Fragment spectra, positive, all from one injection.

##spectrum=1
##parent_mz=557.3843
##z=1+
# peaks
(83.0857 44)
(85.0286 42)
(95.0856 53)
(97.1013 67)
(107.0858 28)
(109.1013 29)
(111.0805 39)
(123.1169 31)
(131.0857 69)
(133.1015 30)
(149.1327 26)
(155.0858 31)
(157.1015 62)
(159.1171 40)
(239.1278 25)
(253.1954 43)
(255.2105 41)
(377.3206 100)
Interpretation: The ion is C34H53O6+. Eluted at 261 s.
Peak formulas, by exact mass: 83.0857 C6H11+; 85.0286 C4H5O2+; 95.0856 C7H11+; 97.1013 C7H13+; 107.0858 C8H11+; 109.1013 C8H13+; 111.0805 C7H11O+; 123.1169 C9H15+; 131.0857 C10H11+; 133.1015 C10H13+; 149.1327 C11H17+; 155.0858 C12H11+; 157.1015 C12H13+; 159.1171 C12H15+; 239.1278 C13H19O4+; 253.1954 C19H25+; 255.2105 C19H27+; 377.3206 C28H41+

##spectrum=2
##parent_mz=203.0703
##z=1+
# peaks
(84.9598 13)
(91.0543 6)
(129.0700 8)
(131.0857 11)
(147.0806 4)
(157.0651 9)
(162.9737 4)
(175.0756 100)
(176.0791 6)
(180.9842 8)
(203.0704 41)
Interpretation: The ion is C12H11O3+. Eluted at 261 s.
Peak formulas, by exact mass: 91.0543 C7H7+; 129.0700 C10H9+ (C2H2O3 lost); 131.0857 C10H11+ (C2O3 lost); 157.0651 C11H9O+ (CH2O2 lost); 175.0756 C11H11O2+ (CO lost); 203.0704 C12H11O3+ (precursor)

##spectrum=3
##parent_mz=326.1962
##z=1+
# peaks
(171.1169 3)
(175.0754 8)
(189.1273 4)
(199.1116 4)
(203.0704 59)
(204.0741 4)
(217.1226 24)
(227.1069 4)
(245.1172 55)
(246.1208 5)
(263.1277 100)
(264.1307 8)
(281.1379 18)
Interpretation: Ion C17H28NO5+, likely [M+NH4]+ of C17H24O5; structure open. Class: Prenol lipids. Eluted at 261 s.
Peak formulas, by exact mass: 175.0754 C11H11O2+; 189.1273 C13H17O+; 217.1226 C14H17O2+; 227.1069 C15H15O2+ (C2H13NO3 lost); 245.1172 C15H17O3+ (C2H11NO2 lost); 263.1277 C15H19O4+ (C2H9NO lost); 281.1379 C15H21O5+ (C2H7N lost)
Candidates for C17H24O5 [M+NH4]+, with the chance of each: CCOC(=O)C1=CC2C(C(C)C)CCC3(CO3)C2C(=O)OC1 (31%); none of these (69%)

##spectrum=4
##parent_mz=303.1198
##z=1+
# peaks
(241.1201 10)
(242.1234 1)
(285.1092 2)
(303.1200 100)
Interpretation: Ion C15H20NaO5+, likely [M+Na]+ of C15H20O5; structure open. Class: Prenol lipids. Another ion of the same compound would help confirm this. Eluted at 261 s.
Peak formulas, by exact mass: 241.1201 C14H18NaO2+ (CH2O3 lost); 285.1092 C15H18NaO4+ (H2O lost); 303.1200 C15H20NaO5+ (precursor)

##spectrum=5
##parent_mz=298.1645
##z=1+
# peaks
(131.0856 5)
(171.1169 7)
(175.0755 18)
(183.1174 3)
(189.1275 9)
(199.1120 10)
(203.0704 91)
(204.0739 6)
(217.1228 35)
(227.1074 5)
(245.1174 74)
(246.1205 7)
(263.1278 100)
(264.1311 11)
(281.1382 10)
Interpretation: Ion C15H24NO5+, likely [M+NH4]+ of C15H20O5; structure open. Class: Prenol lipids. Eluted at 262 s.
Peak formulas, by exact mass: 131.0856 C10H11+; 171.1169 C13H15+; 189.1275 C13H17O+; 199.1120 C14H15O+ (CH9NO4 lost); 203.0704 C12H11O3+ (C3H13NO2 lost); 217.1228 C14H17O2+ (CH7NO3 lost); 227.1074 C15H15O2+ (H9NO3 lost); 245.1174 C15H17O3+ (2 H2O + NH3 lost); 263.1278 C15H19O4+ (H2O + NH3 lost); 281.1382 C15H21O5+ (NH3 lost)
Candidates for C15H20O5 [M+NH4]+, with the chance of each: Koningic acid, CC(C)C1CCC2(CO2)C2C(=O)OCC(C(=O)O)=CC12 (12%); CC(C)C1CCC2=C(C(=O)OC2)C1C=C(CO)C(=O)O (4%); none of these (84%)

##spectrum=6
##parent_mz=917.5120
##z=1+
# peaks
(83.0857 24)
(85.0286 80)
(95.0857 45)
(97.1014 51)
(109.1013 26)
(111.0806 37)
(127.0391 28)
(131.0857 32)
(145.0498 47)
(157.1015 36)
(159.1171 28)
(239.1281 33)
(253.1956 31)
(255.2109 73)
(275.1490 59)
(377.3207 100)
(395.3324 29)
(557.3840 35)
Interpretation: [M+H]+ of C46H76O18; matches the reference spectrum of CC(C)=C(C)CC(OC1OC(CO)C(O)C(O)C1O)C(C)C1CCC2C3CC=C4CC(OC5OC(COC6OC(CO)C(O)C(O)C6O)C(O)C(O)C5O)CC(O)C4(C)C3CCC12C. Stereochemistry is not determined. Eluted at 262 s.
Peak formulas, by exact mass: 83.0857 C6H11+; 85.0286 C4H5O2+; 95.0857 C7H11+; 97.1014 C7H13+; 109.1013 C8H13+; 111.0806 C7H11O+; 127.0391 C6H7O3+; 131.0857 C10H11+; 145.0498 C6H9O4+; 157.1015 C12H13+; 159.1171 C12H15+; 239.1281 C13H19O4+; 253.1956 C19H25+; 255.2109 C19H27+; 275.1490 C13H23O6+; 377.3207 C28H41+; 395.3324 C28H43O+

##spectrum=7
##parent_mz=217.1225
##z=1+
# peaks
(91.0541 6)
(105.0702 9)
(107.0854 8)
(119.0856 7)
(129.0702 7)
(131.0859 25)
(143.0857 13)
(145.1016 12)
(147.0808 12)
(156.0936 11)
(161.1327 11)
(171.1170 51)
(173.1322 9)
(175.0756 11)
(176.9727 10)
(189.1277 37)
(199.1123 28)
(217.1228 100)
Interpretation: The ion is C14H17O2+. Eluted at 263 s.
Peak formulas, by exact mass: 91.0541 C7H7+; 105.0702 C8H9+; 107.0854 C8H11+; 119.0856 C9H11+ (C5H6O2 lost); 129.0702 C10H9+ (C4H8O2 lost); 131.0859 C10H11+ (C4H6O2 lost); 143.0857 C11H11+ (C3H6O2 lost); 145.1016 C11H13+ (C3H4O2 lost); 147.0808 C10H11O+ (C4H6O lost); 156.0936 C12H12+•; 161.1327 C12H17+ (C2O2 lost); 171.1170 C13H15+ (CH2O2 lost); 173.1322 C13H17+ (CO2 lost); 175.0756 C11H11O2+ (C3H6 lost); 189.1277 C13H17O+ (CO lost); 199.1123 C14H15O+ (H2O lost); 217.1228 C14H17O2+ (precursor)

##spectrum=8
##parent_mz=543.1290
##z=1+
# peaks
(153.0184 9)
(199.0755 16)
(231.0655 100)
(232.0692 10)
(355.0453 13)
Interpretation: [M+H]+ of C30H22O10; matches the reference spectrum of O=C1Oc2cc(O)cc(O)c2C(c2ccc(O)cc2)C1C1C(=O)Oc2cc(O)cc(O)c2C1c1ccc(O)cc1. Isomers are not excluded. Eluted at 265 s.
Peak formulas, by exact mass: 153.0184 C7H5O4+; 199.0755 C13H11O2+; 231.0655 C13H11O4+; 355.0453 C18H11O8+

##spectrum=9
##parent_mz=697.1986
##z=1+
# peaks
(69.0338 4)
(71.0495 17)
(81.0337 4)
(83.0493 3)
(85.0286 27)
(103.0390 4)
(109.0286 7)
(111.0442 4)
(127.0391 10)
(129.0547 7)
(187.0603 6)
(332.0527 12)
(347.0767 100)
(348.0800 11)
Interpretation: The ion is C31H37O18+. Class: Flavonoids. Eluted at 268 s.
Peak formulas, by exact mass: 71.0495 C4H7O+; 81.0337 C5H5O+; 85.0286 C4H5O2+; 103.0390 C4H7O3+; 109.0286 C6H5O2+; 127.0391 C6H7O3+; 129.0547 C6H9O3+; 187.0603 C8H11O5+; 332.0527 C16H12O8+•; 347.0767 C17H15O8+

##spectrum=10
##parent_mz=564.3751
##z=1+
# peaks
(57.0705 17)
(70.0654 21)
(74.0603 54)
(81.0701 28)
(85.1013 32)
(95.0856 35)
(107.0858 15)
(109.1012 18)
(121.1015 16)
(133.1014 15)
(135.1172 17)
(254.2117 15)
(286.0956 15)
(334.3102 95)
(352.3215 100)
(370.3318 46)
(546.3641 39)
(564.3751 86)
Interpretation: Ion C28H54NO10+, likely [M+H]+ of C28H53NO10; structure open. Eluted at 268 s.
Peak formulas, by exact mass: 57.0705 C4H9+; 70.0654 C4H8N+; 74.0603 C3H8NO+; 81.0701 C6H9+; 85.1013 C6H13+; 95.0856 C7H11+; 107.0858 C8H11+; 109.1012 C8H13+; 121.1015 C9H13+; 133.1014 C10H13+; 135.1172 C10H15+; 254.2117 C15H28NO2+; 334.3102 C22H40NO+; 352.3215 C22H42NO2+; 370.3318 C22H44NO3+; 546.3641 C28H52NO9+ (H2O lost); 564.3751 C28H54NO10+ (precursor)
Candidates for C28H53NO10 [M+H]+, with the chance of each: CCCCC(C)C(O)C(CC(C)CC(O)CCCCC(O)CC(O)C(C)N)OC(=O)CC(CC(=O)O)C(=O)O (21%); CCCCC(C)C(OC(=O)CC(CC(=O)O)C(=O)O)C(O)CC(C)CC(O)CCCCC(O)CC(O)C(C)N (19%); CCCCC(C)C(O)C(CC(C)CC(O)CCCCCC(O)C(O)C(C)N)OC(=O)CC(CC(=O)O)C(=O)O (5%); none of these (55%)

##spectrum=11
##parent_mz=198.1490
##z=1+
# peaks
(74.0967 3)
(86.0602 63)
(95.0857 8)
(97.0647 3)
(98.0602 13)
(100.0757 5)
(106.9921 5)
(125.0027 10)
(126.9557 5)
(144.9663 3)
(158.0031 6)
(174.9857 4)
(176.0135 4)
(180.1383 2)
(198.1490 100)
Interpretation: The ion is C11H20NO2+. Eluted at 270 s.
Peak formulas, by exact mass: 74.0967 C4H12N+; 86.0602 C4H8NO+; 95.0857 C7H11+; 97.0647 C6H9O+; 98.0602 C5H8NO+; 100.0757 C5H10NO+ (C6H10O lost); 198.1490 C11H20NO2+ (precursor)

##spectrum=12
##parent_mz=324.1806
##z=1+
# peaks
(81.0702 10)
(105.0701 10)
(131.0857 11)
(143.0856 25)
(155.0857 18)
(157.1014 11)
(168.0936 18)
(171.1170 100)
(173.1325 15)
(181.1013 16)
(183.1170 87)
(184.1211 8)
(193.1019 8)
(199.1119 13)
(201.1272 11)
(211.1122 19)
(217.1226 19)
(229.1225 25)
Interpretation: Level 2: Perymeniolide | C17H22O5 | [M+NH4]+ | C1(=O)OC2C=C(COC(C)=O)CCC=C(CO)CCC2C1=C. (Lipids and lipid-like molecules > Prenol lipids). Eluted at 270 s.
Peak formulas, by exact mass: 81.0702 C6H9+; 105.0701 C8H9+; 131.0857 C10H11+; 143.0856 C11H11+; 155.0857 C12H11+; 157.1014 C12H13+; 168.0936 C13H12+•; 171.1170 C13H15+; 173.1325 C13H17+; 181.1013 C14H13+; 183.1170 C14H15+; 193.1019 C15H13+; 199.1119 C14H15O+; 201.1272 C14H17O+; 211.1122 C15H15O+; 217.1226 C14H17O2+; 229.1225 C15H17O2+ (C2H9NO3 lost)

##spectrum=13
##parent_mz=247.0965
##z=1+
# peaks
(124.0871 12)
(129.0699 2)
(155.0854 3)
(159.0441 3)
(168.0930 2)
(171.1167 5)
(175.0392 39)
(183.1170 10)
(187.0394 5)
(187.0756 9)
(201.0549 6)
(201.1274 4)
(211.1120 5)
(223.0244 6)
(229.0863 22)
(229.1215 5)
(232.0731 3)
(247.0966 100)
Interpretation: Ion C14H15O4+, likely [M+H]+ of C14H14O4; structure open. Class: Coumarins and derivatives. Eluted at 271 s.
Peak formulas, by exact mass: 129.0699 C10H9+; 155.0854 C12H11+ (C2H4O4 lost); 159.0441 C10H7O2+ (C4H8O2 lost); 175.0392 C10H7O3+ (C4H8O lost); 187.0394 C11H7O3+ (C3H8O lost); 187.0756 C12H11O2+ (C2H4O2 lost); 201.0549 C12H9O3+ (C2H6O lost); 229.0863 C14H13O3+ (H2O lost); 247.0966 C14H15O4+ (precursor)

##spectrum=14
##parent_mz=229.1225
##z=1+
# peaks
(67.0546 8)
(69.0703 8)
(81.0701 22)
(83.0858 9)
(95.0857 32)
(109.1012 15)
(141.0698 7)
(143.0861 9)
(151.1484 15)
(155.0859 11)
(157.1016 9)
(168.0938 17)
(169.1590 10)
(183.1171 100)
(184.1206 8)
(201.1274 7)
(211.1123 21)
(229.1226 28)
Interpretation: The ion is C15H17O2+. Eluted at 272 s.
Peak formulas, by exact mass: 67.0546 C5H7+; 69.0703 C5H9+; 81.0701 C6H9+; 83.0858 C6H11+; 95.0857 C7H11+; 109.1012 C8H13+; 141.0698 C11H9+ (C4H8O2 lost); 143.0861 C11H11+ (C4H6O2 lost); 155.0859 C12H11+ (C3H6O2 lost); 157.1016 C12H13+ (C3H4O2 lost); 168.0938 C13H12+•; 183.1171 C14H15+ (CH2O2 lost); 201.1274 C14H17O+ (CO lost); 211.1123 C15H15O+ (H2O lost); 229.1226 C15H17O2+ (precursor)

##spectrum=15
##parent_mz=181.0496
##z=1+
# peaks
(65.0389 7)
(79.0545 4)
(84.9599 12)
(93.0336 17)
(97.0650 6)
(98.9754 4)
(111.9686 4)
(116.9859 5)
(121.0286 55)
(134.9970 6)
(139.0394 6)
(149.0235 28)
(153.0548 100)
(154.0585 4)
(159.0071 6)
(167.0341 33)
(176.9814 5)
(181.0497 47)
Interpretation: The ion is C9H9O4+. Eluted at 273 s.
Peak formulas, by exact mass: 65.0389 C5H5+; 79.0545 C6H7+; 93.0336 C6H5O+ (C3H4O3 lost); 97.0650 C6H9O+ (C3O3 lost); 121.0286 C7H5O2+ (C2H4O2 lost); 139.0394 C7H7O3+ (C2H2O lost); 149.0235 C8H5O3+ (CH4O lost); 153.0548 C8H9O3+ (CO lost); 167.0341 C8H7O4+ (CH2 lost); 181.0497 C9H9O4+ (precursor)

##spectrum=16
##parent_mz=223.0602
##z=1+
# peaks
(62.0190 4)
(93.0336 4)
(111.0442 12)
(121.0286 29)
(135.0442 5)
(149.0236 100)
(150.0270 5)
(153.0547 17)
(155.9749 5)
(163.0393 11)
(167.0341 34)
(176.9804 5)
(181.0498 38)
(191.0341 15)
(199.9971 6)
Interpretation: The ion is C11H11O5+. Eluted at 274 s.
Peak formulas, by exact mass: 111.0442 C6H7O2+; 121.0286 C7H5O2+; 135.0442 C8H7O2+ (C3H4O3 lost); 149.0236 C8H5O3+ (C3H6O2 lost); 153.0547 C8H9O3+ (C3H2O2 lost); 163.0393 C9H7O3+ (C2H4O2 lost); 167.0341 C8H7O4+ (C3H4O lost); 181.0498 C9H9O4+ (C2H2O lost); 191.0341 C10H7O4+ (CH4O lost)

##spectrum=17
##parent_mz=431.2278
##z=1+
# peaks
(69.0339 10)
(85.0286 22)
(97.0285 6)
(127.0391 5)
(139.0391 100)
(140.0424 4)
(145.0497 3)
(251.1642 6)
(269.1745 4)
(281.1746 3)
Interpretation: Ion C21H35O9+, likely [M+H]+ of C21H34O9; structure open. Eluted at 275 s.
Peak formulas, by exact mass: 69.0339 C4H5O+; 85.0286 C4H5O2+; 97.0285 C5H5O2+; 127.0391 C6H7O3+; 139.0391 C7H7O3+; 251.1642 C15H23O3+; 269.1745 C15H25O4+

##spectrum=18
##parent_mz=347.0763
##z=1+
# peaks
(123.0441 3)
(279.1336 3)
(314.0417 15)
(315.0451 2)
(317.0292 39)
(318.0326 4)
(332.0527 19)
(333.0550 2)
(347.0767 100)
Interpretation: The ion is C17H15O8+. Class: Flavonoids. Eluted at 275 s.
Peak formulas, by exact mass: 123.0441 C7H7O2+; 314.0417 C16H10O7+•; 317.0292 C15H9O8+ (C2H6 lost); 332.0527 C16H12O8+•; 347.0767 C17H15O8+ (precursor)

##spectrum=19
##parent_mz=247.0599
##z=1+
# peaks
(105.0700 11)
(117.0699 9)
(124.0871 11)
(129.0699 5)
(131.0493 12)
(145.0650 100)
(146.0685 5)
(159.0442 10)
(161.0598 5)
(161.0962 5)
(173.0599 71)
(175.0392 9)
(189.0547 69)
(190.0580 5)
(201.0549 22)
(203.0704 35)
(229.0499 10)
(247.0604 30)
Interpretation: The ion is C13H11O5+. Eluted at 277 s.
Peak formulas, by exact mass: 117.0699 C9H9+; 129.0699 C10H9+; 131.0493 C9H7O+; 145.0650 C10H9O+; 159.0442 C10H7O2+ (C3H4O3 lost); 161.0598 C10H9O2+ (C3H2O3 lost); 173.0599 C11H9O2+ (C2H2O3 lost); 175.0392 C10H7O3+ (C3H4O2 lost); 189.0547 C11H9O3+ (C2H2O2 lost); 201.0549 C12H9O3+ (CH2O2 lost); 203.0704 C12H11O3+ (CO2 lost); 229.0499 C13H9O4+ (H2O lost); 247.0604 C13H11O5+ (precursor)

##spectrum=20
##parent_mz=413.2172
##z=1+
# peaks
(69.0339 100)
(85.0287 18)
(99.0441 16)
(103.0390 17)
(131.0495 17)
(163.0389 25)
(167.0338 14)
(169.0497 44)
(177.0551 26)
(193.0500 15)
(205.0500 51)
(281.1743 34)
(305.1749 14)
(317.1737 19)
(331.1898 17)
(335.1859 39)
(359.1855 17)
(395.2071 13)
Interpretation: The ion is C21H33O8+. Another ion of the same compound would help confirm this. Eluted at 277 s.
Peak formulas, by exact mass: 69.0339 C4H5O+; 85.0287 C4H5O2+; 99.0441 C5H7O2+; 103.0390 C4H7O3+; 131.0495 C9H7O+; 163.0389 C9H7O3+; 167.0338 C8H7O4+; 169.0497 C8H9O4+; 177.0551 C10H9O3+; 193.0500 C10H9O4+; 205.0500 C11H9O4+; 281.1743 C16H25O4+; 305.1749 C18H25O4+; 317.1737 C19H25O4+ (C2H8O4 lost); 331.1898 C20H27O4+ (CH6O4 lost); 335.1859 C19H27O5+ (C2H6O3 lost); 359.1855 C21H27O5+ (3 H2O lost); 395.2071 C21H31O7+ (H2O lost)

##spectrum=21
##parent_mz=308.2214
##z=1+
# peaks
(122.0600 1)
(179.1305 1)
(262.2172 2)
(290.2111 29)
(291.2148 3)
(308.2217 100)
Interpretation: Ion C18H30NO3+, likely [M+H]+ of C18H29NO3; structure open. Eluted at 277 s.
Peak formulas, by exact mass: 262.2172 C17H28NO+ (CH2O2 lost); 290.2111 C18H28NO2+ (H2O lost); 308.2217 C18H30NO3+ (precursor)
Candidates for C18H29NO3 [M+H]+, with the chance of each: 1-hydroxy-12-(5-hydroxy-6-methylpyridin-2-yl)dodecan-6-one, Cc1nc(CCCCCCC(=O)CCCCCO)ccc1O (6%); 12-(4-hydroxyanilino)dodecanoic acid, O=C(O)CCCCCCCCCCCNc1ccc(O)cc1 (4%); O=C(O)CC1(CN2CC3(CCCCC3)CC2=O)CCCCC1 (3%); none of these (87%)

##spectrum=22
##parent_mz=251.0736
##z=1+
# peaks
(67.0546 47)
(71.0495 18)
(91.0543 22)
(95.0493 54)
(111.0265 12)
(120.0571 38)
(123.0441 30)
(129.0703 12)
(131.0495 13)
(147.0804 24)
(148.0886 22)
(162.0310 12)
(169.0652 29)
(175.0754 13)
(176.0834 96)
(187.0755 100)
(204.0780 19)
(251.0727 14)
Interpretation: Best ion formula, uncertain: C13H15O3S+. Eluted at 279 s.
Peak formulas, by exact mass: 67.0546 C5H7+; 71.0495 C4H7O+; 91.0543 C7H7+; 95.0493 C6H7O+; 111.0265 C6H7S+; 120.0571 C8H8O+•; 123.0441 C7H7O2+; 129.0703 C10H9+; 131.0495 C9H7O+; 147.0804 C10H11O+; 148.0886 C10H12O+•; 162.0310 C9H6O3+•; 169.0652 C12H9O+ (CH6O2S lost); 175.0754 C11H11O2+ (C2H4OS lost); 176.0834 C11H12O2+•; 187.0755 C12H11O2+ (CH4OS lost); 204.0780 C12H12O3+•; 251.0727 C13H15O3S+ (precursor)

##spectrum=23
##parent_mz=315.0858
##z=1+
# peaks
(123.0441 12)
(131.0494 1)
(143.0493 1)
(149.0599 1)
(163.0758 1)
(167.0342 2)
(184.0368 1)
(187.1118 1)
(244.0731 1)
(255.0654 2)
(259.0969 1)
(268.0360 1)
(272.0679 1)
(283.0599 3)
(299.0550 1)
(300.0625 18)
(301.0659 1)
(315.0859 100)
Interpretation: Ion C17H15O6+, likely [M+H]+ of C17H14O6; structure open. Eluted at 280 s.
Peak formulas, by exact mass: 123.0441 C7H7O2+; 149.0599 C9H9O2+; 167.0342 C8H7O4+; 255.0654 C15H11O4+ (C2H4O2 lost); 259.0969 C15H15O4+ (C2O2 lost); 283.0599 C16H11O5+ (CH4O lost); 299.0550 C16H11O6+ (CH4 lost); 300.0625 C16H12O6+•; 315.0859 C17H15O6+ (precursor)
Candidates for C17H14O6 [M+H]+, with the chance of each: 7,3'-Di-O-methylorobol, COc1cc(O)c2c(=O)c(-c3ccc(O)c(OC)c3)coc2c1 (10%); Odoratin, COc1ccc(-c2coc3cc(O)c(OC)cc3c2=O)cc1O (4%); none of these (86%)

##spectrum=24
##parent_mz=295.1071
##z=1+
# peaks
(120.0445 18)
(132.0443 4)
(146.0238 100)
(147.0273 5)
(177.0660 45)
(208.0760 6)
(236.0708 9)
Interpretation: [M+H]+, C17H14N2O3, CN1C(=O)c2ccccc2NC(=O)C12OC2c1ccccc1, cyclopenin [level 2]. Class: Organoheterocyclic compounds > Benzodiazepines. Eluted at 281 s.
Peak formulas, by exact mass: 120.0445 C7H6NO+; 132.0443 C8H6NO+; 177.0660 C9H9N2O2+; 208.0760 C14H10NO+ (C3H5NO2 lost); 236.0708 C15H10NO2+ (C2H5NO lost)

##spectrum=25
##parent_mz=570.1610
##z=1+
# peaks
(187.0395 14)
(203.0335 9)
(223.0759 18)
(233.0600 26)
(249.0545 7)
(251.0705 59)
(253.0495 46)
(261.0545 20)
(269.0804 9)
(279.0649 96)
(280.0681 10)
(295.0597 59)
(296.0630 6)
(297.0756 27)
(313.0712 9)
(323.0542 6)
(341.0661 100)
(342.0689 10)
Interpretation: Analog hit: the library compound | O=C(O)C=Cc1ccc(O)c2c1C(C(=O)OC(Cc1ccc(O)c(O)c1)C(=O)O)C(c1ccc(O)c(O)c1)O2 | [M+NH4]+ | delta +14.0157 | +CH2. So [M+NH4]+ of C28H24O12. Likely change: one more CH2 (methylated form or homolog). Eluted at 281 s.
Peak formulas, by exact mass: 187.0395 C11H7O3+; 203.0335 C11H7O4+; 223.0759 C15H11O2+; 233.0600 C16H9O2+; 249.0545 C16H9O3+; 251.0705 C16H11O3+; 253.0495 C15H9O4+; 261.0545 C17H9O3+; 269.0804 C16H13O4+; 279.0649 C17H11O4+; 295.0597 C17H11O5+; 297.0756 C17H13O5+; 313.0712 C17H13O6+; 323.0542 C18H11O6+; 341.0661 C18H13O7+

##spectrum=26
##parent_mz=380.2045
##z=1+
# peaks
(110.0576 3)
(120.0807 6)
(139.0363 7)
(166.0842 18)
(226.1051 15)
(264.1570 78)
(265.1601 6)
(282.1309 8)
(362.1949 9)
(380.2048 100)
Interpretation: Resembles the [M+Na]+ spectrum of 3-hydroxy-6-[[(E)-3-hydroxy-2,4-dimethylhept-4-enoyl]amino]-2,4-dimethyl-5-oxohexanoic acid (CCC=C(C)C(O)C(C)C(=O)NCC(=O)C(C)C(O)C(C)C(=O)O, m/z 366.1887); the precursor differs by +CH2. Formula C18H31NO6, [M+Na]+. Suggests one more CH2 (methylated form or homolog). The link is tentative. Eluted at 281 s.
Peak formulas, by exact mass: 110.0576 C4H9NNaO+; 139.0363 C5H8NaO3+; 166.0842 C7H13NNaO2+; 226.1051 C9H17NNaO4+; 264.1570 C13H23NNaO3+; 282.1309 C12H21NNaO5+ (C6H10O lost); 362.1949 C18H29NNaO5+ (H2O lost); 380.2048 C18H31NNaO6+ (precursor)

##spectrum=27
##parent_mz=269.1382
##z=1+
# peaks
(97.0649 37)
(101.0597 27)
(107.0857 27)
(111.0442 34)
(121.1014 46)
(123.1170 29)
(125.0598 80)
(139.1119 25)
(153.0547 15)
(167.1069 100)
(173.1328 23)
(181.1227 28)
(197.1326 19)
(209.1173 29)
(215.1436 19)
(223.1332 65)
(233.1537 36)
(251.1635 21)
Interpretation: The ion is C14H21O5+. Eluted at 285 s.
Peak formulas, by exact mass: 97.0649 C6H9O+; 101.0597 C5H9O2+; 107.0857 C8H11+; 111.0442 C6H7O2+; 121.1014 C9H13+; 123.1170 C9H15+; 125.0598 C7H9O2+; 139.1119 C9H15O+; 153.0547 C8H9O3+; 167.1069 C10H15O2+; 173.1328 C13H17+ (CH4O5 lost); 181.1227 C11H17O2+ (C3H4O3 lost); 209.1173 C12H17O3+ (C2H4O2 lost); 223.1332 C13H19O3+ (CH2O2 lost)

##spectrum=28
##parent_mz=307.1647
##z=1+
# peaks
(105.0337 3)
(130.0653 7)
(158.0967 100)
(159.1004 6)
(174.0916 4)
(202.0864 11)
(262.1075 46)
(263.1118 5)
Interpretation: The ion is C16H23N2O4+. Eluted at 285 s.
Peak formulas, by exact mass: 130.0653 C9H8N+; 158.0967 C11H12N+; 174.0916 C11H12NO+; 202.0864 C12H12NO2+; 262.1075 C14H16NO4+ (C2H7N lost)

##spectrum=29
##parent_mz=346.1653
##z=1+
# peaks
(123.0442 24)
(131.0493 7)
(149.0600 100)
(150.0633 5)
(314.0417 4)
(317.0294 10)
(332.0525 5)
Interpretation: The ion is C19H24NO5+. Eluted at 285 s.
Peak formulas, by exact mass: 123.0442 C7H7O2+; 131.0493 C9H7O+; 149.0600 C9H9O2+

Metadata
Acquired on: Q-Exactive plus
Preparation in this study: Standard mixtures injected at 5 or 25 uL on Q-Exactive Plus; MS1 resolution 17K or 35K; data-dependent MS2 TOP4 or TOP8.
Study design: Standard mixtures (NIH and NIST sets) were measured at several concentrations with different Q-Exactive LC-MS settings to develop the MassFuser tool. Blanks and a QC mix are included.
This injection: run type: standard; material: NIH standard mixture; dose: concentration level 1; method: MS1 resolution 35K, TOP4
Data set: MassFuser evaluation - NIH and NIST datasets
